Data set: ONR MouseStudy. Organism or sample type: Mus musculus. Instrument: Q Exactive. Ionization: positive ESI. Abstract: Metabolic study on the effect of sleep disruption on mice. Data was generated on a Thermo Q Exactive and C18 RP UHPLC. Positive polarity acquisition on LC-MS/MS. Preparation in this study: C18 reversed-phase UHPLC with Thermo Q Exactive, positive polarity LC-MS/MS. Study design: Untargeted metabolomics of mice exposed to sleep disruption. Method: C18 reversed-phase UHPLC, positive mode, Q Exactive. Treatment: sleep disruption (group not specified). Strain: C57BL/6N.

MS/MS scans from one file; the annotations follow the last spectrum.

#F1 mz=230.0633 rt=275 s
Dominant (over 60%): 230.0635 [C13H12NOS+ (precursor)]
Minor (5 to 25%): 202.0321 [C11H8NOS+ (C2H4 lost)]
Trace (up to 5%): 203.0357	169.0524	197.0833	202.0668	196.0927	158.0603 [C10H8NO+ (C3H4S lost)]	174.0368 [C10H8NS+ (C3H4O lost)]	170.0596 [C11H8NO+ (C2H4S lost)]
#F2 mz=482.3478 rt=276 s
Dominant (over 60%): 411.2893 [C27H39O3+ (H9NO3 lost)]
Major (25 to 60%): 429.2998 [C27H41O4+ (2 H2O + NH3 lost)]	412.2926
Minor (5 to 25%): 253.1949 [C19H25+]	430.3032	159.1169 [C12H15+]	213.1638 [C16H21+]	147.1168	145.1012	107.0855 [C8H11+]	95.0855 [C7H11+]	161.1326 [C12H17+]	281.2258	393.2785 [C27H37O2+ (H11NO4 lost)]	295.2414	133.1011	383.2940 [C26H39O2+ (CH9NO4 lost)]	227.1796 [C17H23+]	81.0701 [C6H9+]	173.1325 [C13H17+]	121.1012	109.1012 [C8H13+]	199.1480 [C15H19+]	157.1011 [C12H13+]	367.3000 [C26H39O+ (CH9NO5 lost)]	119.0854 [C9H11+]	105.0699 [C8H9+]	93.0700 [C7H9+]
#F3 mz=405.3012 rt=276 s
Dominant (over 60%): 369.2790 [C25H37O2+ (2 H2O lost)]
Major (25 to 60%): 159.1170 [C12H15+]	161.1326 [C12H17+]	126.0220	147.1169	370.2827	337.2525 [C24H33O+ (CH8O3 lost)]	81.0701 [C6H9+]	115.0753 [C6H11O2+]	95.0856 [C7H11+]
Minor (5 to 25%): 109.1011 [C8H13+]	133.1012	387.2904 [C25H39O3+ (H2O lost)]	121.1013	135.1169 [C10H15+]	145.1014	199.1479 [C15H19+]	173.1325 [C13H17+]	213.1637 [C16H21+ (C9H20O4 lost)]	119.0857 [C9H11+]	107.0855 [C8H11+]	105.0698 [C8H9+]	149.1327 [C11H17+]	319.2417 [C24H31+ (CH10O4 lost)]	185.1323 [C14H17+]	355.2633 [C24H35O2+ (CH6O2 lost)]	67.0545 [C5H7+]	175.1480 [C13H19+]
#F4 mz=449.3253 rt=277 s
Dominant (over 60%): 413.3048 [C27H41O3+ (2 H2O lost)]	395.2945 [C27H39O2+ (3 H2O lost)]
Major (25 to 60%): 133.0648	271.2053 [C19H27O+ (C8H18O4 lost)]	414.3078	145.1012	159.1169 [C12H15+]	95.0856 [C7H11+]	109.1011 [C8H13+]	107.0856 [C8H11+]	81.0701	253.1953
Minor (5 to 25%): 121.1013	147.1169	157.1017 [C12H13+]	135.1167 [C10H15+]	119.0855 [C9H11+]	97.1013	396.2988	133.1010	143.0854	161.1324 [C12H17+]	131.0854 [C10H11+]	225.1643 [C17H21+]	297.1318	93.0701	149.1323 [C11H17+]	105.0700 [C8H9+]
#F5 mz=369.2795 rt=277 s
Dominant (over 60%): 159.1170 [C12H15+]	81.0701 [C6H9+]	161.1326 [C12H17+]	95.0856 [C7H11+]
Major (25 to 60%): 147.1168	133.1012	105.0699 [C8H9+]	115.0754 [C6H11O2+]	145.1013	213.1639 [C16H21+ (C9H16O2 lost)]	173.1324 [C13H17+ (C12H20O2 lost)]	199.1479 [C15H19+ (C10H18O2 lost)]	119.0856 [C9H11+]	121.1011	109.1012 [C8H13+]	107.0856 [C8H11+]	93.0700 [C7H9+]	337.2528 [C24H33O+ (CH4O lost)]	135.1168 [C10H15+]	131.0857 [C10H11+]	149.1326 [C11H17+]	175.1484 [C13H19+ (C12H18O2 lost)]	185.1323 [C14H17+ (C11H20O2 lost)]
Minor (5 to 25%): 319.2417 [C24H31+ (CH6O2 lost)]	187.1481 [C14H19+ (C11H18O2 lost)]	227.1792 [C17H23+ (C8H14O2 lost)]	67.0546 [C5H7+]	55.0547 [C4H7+]
#F6 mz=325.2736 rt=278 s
Dominant (over 60%): 95.0856 [C7H11+]	109.1012 [C8H13+]	81.0701 [C6H9+]	121.1012	83.0857 [C6H11+]
Major (25 to 60%): 69.0703 [C5H9+]	123.1168 [C9H15+]	135.1169 [C10H15+ (C10H22O3 lost)]	57.0704 [C4H9+]	97.1012 [C7H13+]	137.1325 [C10H17+ (C10H20O3 lost)]	181.1224 [C11H17O2+ (C9H20O lost)]
Minor (5 to 25%): 107.0855 [C8H11+]	307.2625 [C20H35O2+ (H2O lost)]	55.0548 [C4H7+]	93.0700 [C7H9+]	149.1325 [C11H17+ (C9H20O3 lost)]	163.1120 [C11H15O+ (C9H22O2 lost)]	67.0546 [C5H7+]	247.2421 [C18H31+ (C2H6O3 lost)]	151.1482 [C11H19+ (C9H18O3 lost)]	179.1794 [C13H23+ (C7H14O3 lost)]	215.1797	165.1637 [C12H21+ (C8H16O3 lost)]	271.2413 [C20H31+ (3 H2O lost)]	111.1168 [C8H15+]	147.1166	71.0858 [C5H11+]
#F7 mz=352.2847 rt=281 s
Dominant (over 60%): 299.2362 [C21H31O+ (2 H2O + NH3 lost)]	317.2472 [C21H33O2+ (H2O + NH3 lost)]
Major (25 to 60%): 281.2258 [C21H29+ (H9NO3 lost)]	352.2848 [C21H38NO3+ (precursor)]	300.2396
Minor (5 to 25%): 318.2507	270.1372	151.1116 [C10H15O+]	85.0649 [C5H9O+]	159.1169 [C12H15+ (C9H23NO3 lost)]	121.1012	147.1167	95.0855 [C7H11+]	107.0856 [C8H11+]	173.1328 [C13H17+ (C8H21NO3 lost)]	279.1423	239.1378	133.1012	282.2298	199.1479	81.0700 [C6H9+]	109.1013 [C8H13+]	261.1323	149.1327 [C11H17+]	135.1169 [C10H15+]	145.1013	248.1422	161.1324 [C12H17+ (C9H21NO3 lost)]
#F8 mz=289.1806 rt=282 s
Dominant (over 60%): 95.0856 [C7H11+ (C11H14O3 lost)]	121.1012	271.1696 [C18H23O2+ (H2O lost)]	81.0701 [C6H9+]	109.1012 [C8H13+ (C10H12O3 lost)]
Major (25 to 60%): 189.1640 [C14H21+ (C4H4O3 lost)]	289.1793 [C18H25O3+ (precursor)]	165.1637 [C12H21+ (C6H4O3 lost)]	107.0855 [C8H11+ (C10H14O3 lost)]	169.0862 [C9H13O3+ (C9H12 lost)]	225.1639 [C17H21+ (CH2O2 + H2O lost)]	133.1011	67.0546 [C5H7+]	123.0804 [C8H11O+ (C10H14O2 lost)]	93.0701 [C7H9+ (C11H16O3 lost)]	123.1171 [C9H15+ (C9H10O3 lost)]	69.0702 [C5H9+]	83.0857 [C6H11+]	119.0855 [C9H11+ (C9H14O3 lost)]
Minor (5 to 25%): 207.1745 [C14H23O+ (C4H2O2 lost)]	159.1170 [C12H15+ (C6H10O3 lost)]	147.1168	97.1015 [C7H13+ (C11H12O3 lost)]	135.1169 [C10H15+ (C8H10O3 lost)]	161.1325 [C12H17+ (C6H8O3 lost)]	111.0804 [C7H11O+ (C11H14O2 lost)]	149.1329 [C11H17+ (C7H8O3 lost)]	163.1482 [C12H19+ (C6H6O3 lost)]
#F9 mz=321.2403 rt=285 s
Dominant (over 60%): 107.0855 [C8H11+]	109.1013 [C8H13+]	135.1168 [C10H15+ (C10H18O3 lost)]	81.0700 [C6H9+]	303.2308 [C20H31O2+ (H2O lost)]	95.0855 [C7H11+]	175.1481 [C13H19+ (C7H14O3 lost)]
Major (25 to 60%): 121.1012	95.0492 [C6H7O+]	119.0856 [C9H11+]	93.0699 [C7H9+]	133.1011	71.0494 [C4H7O+]	193.1589 [C13H21O+ (C7H12O2 lost)]	153.1271 [C10H17O+ (C10H16O2 lost)]	69.0702 [C5H9+]	147.1168	161.1324 [C12H17+ (C8H16O3 lost)]	189.1634 [C14H21+ (C6H12O3 lost)]	199.1477	67.0546 [C5H7+]	105.0698 [C8H9+]	80.0496	321.2408 [C20H33O3+ (precursor)]
Minor (5 to 25%): 145.1013	159.1168 [C12H15+ (C8H18O3 lost)]	285.2206 [C20H29O+ (2 H2O lost)]	123.1169 [C9H15+ (C11H18O3 lost)]
#F10 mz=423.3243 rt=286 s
Dominant (over 60%): 95.0855 [C7H11+]	149.0963 [C10H13O+]	81.0700 [C6H9+]	423.3253 [C29H43O2+ (precursor)]	109.1011 [C8H13+]	107.0855 [C8H11+]	133.1012	159.1169 [C12H15+]	147.1167	121.1012	187.1484 [C14H19+]	119.0856 [C9H11+]
Major (25 to 60%): 145.1008	161.1324 [C12H17+]	93.0700 [C7H9+]	173.1328 [C13H17+]	189.1269 [C13H17O+]	185.1327 [C14H17+]	175.1481 [C13H19+]	135.1167 [C10H15+]	105.0700 [C8H9+]	157.1017 [C12H13+]	199.1480 [C15H19+]	405.3142 [C29H41O+ (H2O lost)]	205.1591 [C14H21O+]	201.1640 [C15H21+]	203.1428 [C14H19O+]	149.1322 [C11H17+]
#F11 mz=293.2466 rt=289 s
Dominant (over 60%): 81.0701 [C6H9+]	95.0855 [C7H11+ (C12H22O2 lost)]	67.0546 [C5H7+]
Major (25 to 60%): 109.1012 [C8H13+ (C11H20O2 lost)]
Minor (5 to 25%): 123.1167 [C9H15+ (C10H18O2 lost)]	121.1012	93.0699 [C7H9+]	69.0702 [C5H9+]	137.1325 [C10H17+ (C9H16O2 lost)]	107.0854 [C8H11+ (C11H22O2 lost)]	83.0857 [C6H11+]	293.2472 [C19H33O2+ (precursor)]	135.1168 [C10H15+ (C9H18O2 lost)]	231.1323	56.9653	173.1326	149.1325 [C11H17+ (C8H16O2 lost)]	159.1171 [C12H15+ (C7H18O2 lost)]	131.0855 [C10H11+ (C9H22O2 lost)]	133.1008	96.0889	79.0544 [C6H7+]	151.1119 [C10H15O+ (C9H18O lost)]	145.1012	55.0548 [C4H7+]	82.0733	97.1012 [C7H13+ (C12H20O2 lost)]	147.1167
#F12 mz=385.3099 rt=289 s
Dominant (over 60%): 367.3001 [C26H39O+ (H2O lost)]
Major (25 to 60%): 113.0961 [C7H13O+]	349.2891 [C26H37+ (2 H2O lost)]	187.1484 [C14H19+ (C12H22O2 lost)]	159.1169 [C12H15+]	161.1323 [C12H17+]	81.0701 [C6H9+]	95.0856 [C7H11+]	147.1167	135.1168 [C10H15+]	173.1325 [C13H17+]	121.1012	109.1011 [C8H13+]	368.3041
Minor (5 to 25%): 189.1638 [C14H21+ (C12H20O2 lost)]	201.1640 [C15H21+ (C11H20O2 lost)]	175.1482 [C13H19+]	133.1014	107.0856 [C8H11+]	57.0340 [C3H5O+]	149.1327 [C11H17+]	119.0857 [C9H11+]	105.0698 [C8H9+]	213.1639 [C16H21+ (C10H20O2 lost)]	350.2919	145.1011	93.0699 [C7H9+]	295.2421 [C22H31+ (C4H10O2 lost)]
#F13 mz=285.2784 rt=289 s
Dominant (over 60%): 95.0855 [C7H11+ (C11H26O2 lost)]	81.0700 [C6H9+]	268.2635	97.1013 [C7H13+ (C11H24O2 lost)]	69.0702 [C5H9+]	83.0857 [C6H11+]	109.1012 [C8H13+ (C10H24O2 lost)]
Major (25 to 60%): 67.0546 [C5H7+]	123.1168 [C9H15+ (C9H22O2 lost)]	55.0547 [C4H7+]	111.1168 [C8H15+ (C10H22O2 lost)]	57.0704 [C4H9+]
Minor (5 to 25%): 137.1325 [C10H17+ (C8H20O2 lost)]	71.0859 [C5H11+]	238.2535	93.0699 [C7H9+ (C11H28O2 lost)]	245.1467	71.0496 [C4H7O+]	107.0855 [C8H11+ (C10H26O2 lost)]	56.0500	151.1480 [C11H19+ (C7H18O2 lost)]	85.0650 [C5H9O+]	135.1170 [C10H15+ (C8H22O2 lost)]	85.1012 [C6H13+]	250.2538	121.1008	268.2981	133.1011
#F14 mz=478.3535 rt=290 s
Dominant (over 60%): 191.1067 [C12H15O2+]	151.0755 [C9H11O2+]
Major (25 to 60%): 149.0962 [C10H13O+]
Minor (5 to 25%): 143.1068 [C8H15O2+]	189.1272 [C13H17O+]	109.1012 [C8H13+]	81.0700 [C6H9+]	205.1225 [C13H17O2+]	133.1011	251.1801 [C19H23+]	95.0856 [C7H11+]	107.0854 [C8H11+]	119.0856 [C9H11+]	201.1635 [C15H21+]	121.1010	437.1937	125.0962 [C8H13O+]	192.1102	147.1171	159.1172 [C12H15+]	123.1167 [C9H15+]	69.0702 [C5H9+]	425.2997	135.1166 [C10H15+]	93.0699 [C7H9+]	145.1013	83.0858 [C6H11+]	105.0700 [C8H9+]
#F15 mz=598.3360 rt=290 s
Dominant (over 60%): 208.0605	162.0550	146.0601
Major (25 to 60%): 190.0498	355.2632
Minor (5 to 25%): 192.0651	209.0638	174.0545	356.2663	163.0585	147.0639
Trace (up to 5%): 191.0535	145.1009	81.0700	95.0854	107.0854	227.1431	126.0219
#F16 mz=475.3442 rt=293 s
Dominant (over 60%): 109.1012 [C8H13+]	95.0855 [C7H11+]	121.1012	81.0700 [C6H9+]	149.0963 [C10H13O+]	119.0857 [C9H11+]	161.1323 [C12H17+]	135.1166 [C10H15+]	107.0854 [C8H11+]
Major (25 to 60%): 133.1012	147.1168	138.0549	175.1484 [C13H19+]	177.1636	93.0699 [C7H9+]	159.1170 [C12H15+]	105.0698 [C8H9+]	149.1328 [C11H17+]	69.0703 [C5H9+]	123.1170 [C9H15+]	179.1428	173.1327 [C13H17+]	199.1486 [C15H19+]	189.1641 [C14H21+]	187.1481 [C14H19+]	151.0756 [C9H11O2+]	163.1478 [C12H19+]	439.3233
#F17 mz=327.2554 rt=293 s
Dominant (over 60%): 295.2263 [C18H31O3+ (CH4O lost)]
Major (25 to 60%): 277.2157 [C18H29O2+ (CH6O2 lost)]	141.1273 [C9H17O+ (C10H18O3 lost)]	81.0701 [C6H9+]	95.0856 [C7H11+]	99.0804 [C6H11O+]	71.0859 [C5H11+]	109.1013 [C8H13+]	67.0546 [C5H7+]	107.0855 [C8H11+]	83.0857 [C6H11+]	93.0699 [C7H9+]	280.1447
Minor (5 to 25%): 69.0703 [C5H9+]	133.1012	169.1225 [C10H17O2+ (C9H18O2 lost)]	135.1169 [C10H15+ (C9H20O4 lost)]	97.1013 [C7H13+]	296.2293	119.0856 [C9H11+]	145.1013	121.1013	163.1119 [C11H15O+ (C8H20O3 lost)]	79.0543 [C6H7+]	161.1324 [C12H17+ (C7H18O4 lost)]	125.0961 [C8H13O+]	91.0540 [C7H7+]	127.1119 [C8H15O+]
#F18 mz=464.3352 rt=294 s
Dominant (over 60%): 149.0962 [C10H13O+]	411.2877 [C27H39O3+ (2 H2O + NH3 lost)]	95.0855 [C7H11+]	81.0700 [C6H9+]
Major (25 to 60%): 211.1485 [C16H19+]	109.1012 [C8H13+]	365.2847 [C26H37O+ (CH9NO4 lost)]	189.1273 [C13H17O+]	121.1013	107.0855 [C8H11+]	253.1946 [C19H25+]	135.1167 [C10H15+]	383.2938 [C26H39O2+ (CH7NO3 lost)]	69.0703 [C5H9+]	159.1167 [C12H15+]	123.1168 [C9H15+]	147.1169	161.1323 [C12H17+]	145.1009	429.2940	83.0858 [C6H11+]	175.1120 [C12H15O+]	105.0699 [C8H9+]	119.0853 [C9H11+]	187.1481 [C14H19+]	93.0699 [C7H9+]
Minor (5 to 25%): 67.0547 [C5H7+]	209.1328 [C16H17+]
#F19 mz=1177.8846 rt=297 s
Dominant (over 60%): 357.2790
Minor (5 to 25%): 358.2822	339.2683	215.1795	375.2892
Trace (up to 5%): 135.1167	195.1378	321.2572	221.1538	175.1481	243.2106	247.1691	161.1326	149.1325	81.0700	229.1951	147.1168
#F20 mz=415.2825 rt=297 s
Dominant (over 60%): 415.2818 [C24H40NaO4+ (precursor)]
Minor (5 to 25%): 357.2790
Trace (up to 5%): 135.1168 [C10H15+]	119.0856 [C9H11+]	121.1012	107.0856 [C8H11+]	161.1326 [C12H17+]	397.3106	147.1167	95.0856 [C7H11+]	81.0702 [C6H9+]	109.1013 [C8H13+]	339.2683	215.1797 [C16H23+]	133.1012	175.1482 [C13H19+]	149.1327 [C11H17+]	201.1637 [C15H21+]	159.1169 [C12H15+]	145.1012	93.0698 [C7H9+]	195.1376 [C12H19O2+]	105.0700 [C8H9+]	189.1638 [C14H21+]	321.2585 [C24H33+ (H7NaO4 lost)]	243.2110 [C18H27+ (C6H13NaO4 lost)]	261.1853 [C17H25O2+ (C7H15NaO2 lost)]	247.1694 [C16H23O2+ (C8H17NaO2 lost)]
#F21 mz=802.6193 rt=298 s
Dominant (over 60%): 357.2789 [C24H37O2+]
Minor (5 to 25%): 358.2821	339.2682 [C24H35O+]	375.2890 [C24H39O3+]	215.1795 [C16H23+]	410.3259 [C24H44NO4+]
Trace (up to 5%): 135.1167 [C10H15+]	321.2571 [C24H33+]	195.1378 [C12H19O2+]	221.1537	243.2105	175.1481	247.1690	149.1325	356.2664
#F22 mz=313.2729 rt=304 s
Dominant (over 60%): 97.1012 [C7H13+]	69.0702 [C5H9+]	83.0857 [C6H11+]	81.0701 [C6H9+]	95.0856 [C7H11+]
Major (25 to 60%): 109.1012 [C8H13+]	121.1012	55.0547 [C4H7+]	67.0546 [C5H7+]	135.1168 [C10H15+ (C9H22O3 lost)]	149.1325 [C11H17+ (C8H20O3 lost)]	263.2368 [C18H31O+ (CH6O2 lost)]	245.2263 [C18H29+ (CH8O3 lost)]	111.1169 [C8H15+]	133.1012	107.0856 [C8H11+]	123.1168 [C9H15+ (C10H22O3 lost)]	93.0700 [C7H9+]
Minor (5 to 25%): 57.0704 [C4H9+]	147.1168	163.1482 [C12H19+ (C7H18O3 lost)]	161.1326 [C12H17+ (C7H20O3 lost)]	119.0856 [C9H11+ (C10H26O3 lost)]	97.0649 [C6H9O+]	175.1483	71.0859 [C5H11+]	294.2137	189.1637

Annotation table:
F1 (230.0633): Likely formula C13H11NOS ([M+H]+, ion C13H12NOS+).
Structure candidates for C13H11NOS [M+H]+, most likely first: CCN1C(=O)c2cccc3c(S)ccc1c23 (in silico) (0.13) | something else (0.87)
F2 (482.3478): Likely formula C27H44O6 ([M+NH4]+, ion C27H48NO6+). Class: Steroids and steroid derivatives.
F3 (405.3012): Composition C25H41O4+; not identified further. Class: Steroids and steroid derivatives.
F4 (449.3253): Level 3: related to the [M+H-H2O]+ ion of 3a,4b,7a-trihydroxy-5b-cholanoic acid, CC(CCC(=O)O)C1CCC2C3C(O)CC4C(O)C(O)CCC4(C)C3CCC12C, with +C3H6O (+58.0419 Da). Ion formula C27H45O5+. The scaffold is a hypothesis.
F5 (369.2795): Composition C25H37O2+; not identified further. Co-elutes with F3, which gives this ion as a fragment: possibly formed in the source.
F6 (325.2736): Composition C20H37O3+; not identified further.
F7 (352.2847): Likely formula C21H34O3 ([M+NH4]+, ion C21H38NO3+).
Structure candidates for C21H34O3 [M+NH4]+, most likely first: 5alpha-pregnan-3alpha,11beta-diol-20-one, CC(=O)C1CCC2C3CCC4CC(O)CCC4(C)C3C(O)CC12C (0.14) | CC(=O)C1CCC2C3CC(O)C4CC(O)CCC4(C)C3CCC12C (0.10) | 3alpha,12alpha-Dihydroxy-5beta-pregnan-20-one, CC(=O)C1CCC2C3CCC4CC(O)CCC4(C)C3CC(O)C12C (0.04) | CC(=O)C1(O)CCC2C3CCC4CC(O)CCC4(C)C3CCC21C (0.04) | something else (0.68)
F8 (289.1806): The ion is best explained as C18H25O3+.
F9 (321.2403): Likely formula C20H32O3 ([M+H]+, ion C20H33O3+).
F10 (423.3243): Composition C29H43O2+; not identified further.
F11 (293.2466): Composition C19H33O2+; not identified further. Class: Fatty Acyls.
F12 (385.3099): Composition C26H41O2+; not identified further.
F13 (285.2784): Composition C18H37O2+; not identified further. Class: Fatty Acyls.
F14 (478.3535): Likely formula C28H44O5 ([M+NH4]+, ion C28H48NO5+).
F15 (598.3360): Unassigned.
F16 (475.3442): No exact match. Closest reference: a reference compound, CC(C(O)C=CC(C)(C)O)C1CCC2(C)C3C(=O)C=C4C(CCC(O)C4(C)C)C3(C)CCC12C ([M+H]+ 473.3625), shifted by +1.9793 (+O -CH2). Likely C29H46O5, observed as [M+H]+. The formula is firmer than the structure.
F17 (327.2554): Likely formula C19H34O4 ([M+H]+, ion C19H35O4+).
F18 (464.3352): Tentative composition C27H46NO5+.
F19 (1177.8846): Not annotated.
F20 (415.2825): Composition C24H40NaO4+; not identified further.
F21 (802.6193): Composition C48H84NO8+; not identified further. This ion alone may not settle the call.
F22 (313.2729): Composition C19H37O3+; not identified further.
